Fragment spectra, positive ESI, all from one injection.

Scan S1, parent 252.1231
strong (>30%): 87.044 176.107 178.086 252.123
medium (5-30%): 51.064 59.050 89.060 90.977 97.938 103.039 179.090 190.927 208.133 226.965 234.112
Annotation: C13H18NO4+; most likely C13H17NO4 as [M+H]+. No structure assigned. Estimated probability 0.93. It comes off at 4.0 min.
Fragment ions: m/z 59.050 C3H7O+ loss of C10H11NO3; m/z 87.044 C4H7O2+ loss of C9H11NO2; m/z 89.060 C4H9O2+ loss of C9H9NO2; m/z 103.039 C4H7O3+ loss of C9H11NO; m/z 176.107 C11H14NO+ loss of C2H4O3; m/z 178.086 C10H12NO2+ loss of C3H6O2; m/z 208.133 C12H18NO2+ loss of CO2; m/z 234.112 C13H16NO3+ loss of H2O; m/z 252.123 precursor

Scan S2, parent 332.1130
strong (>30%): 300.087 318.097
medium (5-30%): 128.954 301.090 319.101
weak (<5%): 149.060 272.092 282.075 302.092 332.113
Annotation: C17H18NO6+; most likely C17H17NO6 as [M+H]+. No structure assigned. Estimated probability 0.95. It comes off at 3.9 min.
Fragment ions: m/z 300.087 C16H14NO5+ loss of CH4O; m/z 318.097 C16H16NO6+ loss of CH2; m/z 332.113 precursor

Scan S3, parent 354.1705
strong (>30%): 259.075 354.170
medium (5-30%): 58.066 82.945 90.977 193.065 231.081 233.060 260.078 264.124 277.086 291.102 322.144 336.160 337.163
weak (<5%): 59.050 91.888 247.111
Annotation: The ion is C21H24NO4+. Estimated probability 0.95. It comes off at 4.0 min.
Fragment ions: m/z 58.066 C3H8N+; m/z 59.050 C3H7O+; m/z 193.065 C14H9O+ loss of C7H15NO3; m/z 247.111 C18H15O+ loss of C3H9NO3; m/z 259.075 C18H11O2+ loss of C3H13NO2; m/z 264.124 C14H18NO4+ loss of C7H6; m/z 277.086 C18H13O3+ loss of C3H11NO; m/z 291.102 C19H15O3+ loss of C2H9NO; m/z 322.144 C20H20NO3+ loss of CH4O; m/z 336.160 C21H22NO3+ loss of H2O; m/z 354.170 precursor

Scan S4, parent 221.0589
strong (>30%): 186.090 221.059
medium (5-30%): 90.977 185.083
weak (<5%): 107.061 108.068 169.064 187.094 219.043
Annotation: C10H10ClN4+; most likely C10H9ClN4 as [M+H]+. No structure assigned. Estimated probability 0.92. It comes off at 3.9 min.
Structure candidates for C10H9ClN4 [M+H]+, most likely first: 4-N-(5-chloropyrimidin-2-yl)benzene-1,4-diamine, Nc1ccc(Nc2ncc(Cl)cn2)cc1 0.27; Nc1ccc(Nc2nccc(Cl)n2)cc1 (in silico) 0.12; 4-N-(6-chloropyridazin-3-yl)benzene-1,4-diamine, Nc1ccc(Nc2ccc(Cl)nn2)cc1 0.03; none of these 0.58
Fragment ions: m/z 185.083 C10H9N4+ loss of HCl; m/z 186.090 C10H10N4+•; m/z 221.059 precursor

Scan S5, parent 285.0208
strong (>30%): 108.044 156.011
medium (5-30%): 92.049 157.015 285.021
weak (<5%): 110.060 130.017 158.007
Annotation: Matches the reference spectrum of Sulfachloropyridazine. Formula C10H9ClN4O2S, ion [M+H]+, structure Nc1ccc(S(=O)(=O)Nc2ccc(Cl)nn2)cc1. Alternative with the same formula: Sulfaclozine (Nc1ccc(S(=O)(=O)Nc2cncc(Cl)n2)cc1). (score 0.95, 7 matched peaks). It comes off at 3.9 min.
Fragment ions: m/z 92.049 C6H6N+ loss of C4H4ClN3O2S; m/z 108.044 C6H6NO+ loss of C4H4ClN3OS; m/z 110.060 C6H8NO+ loss of C4H2ClN3OS; m/z 130.017 C4H5ClN3+ loss of C6H5NO2S; m/z 156.011 C6H6NO2S+ loss of C4H4ClN3; m/z 285.021 precursor

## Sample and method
Acquired on: Q Exactive
Study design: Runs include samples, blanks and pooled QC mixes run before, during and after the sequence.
Method: middle of sequence
Run type: pooled QC
Data set: Laboratory UC Berkeley Metabolomics
Accession: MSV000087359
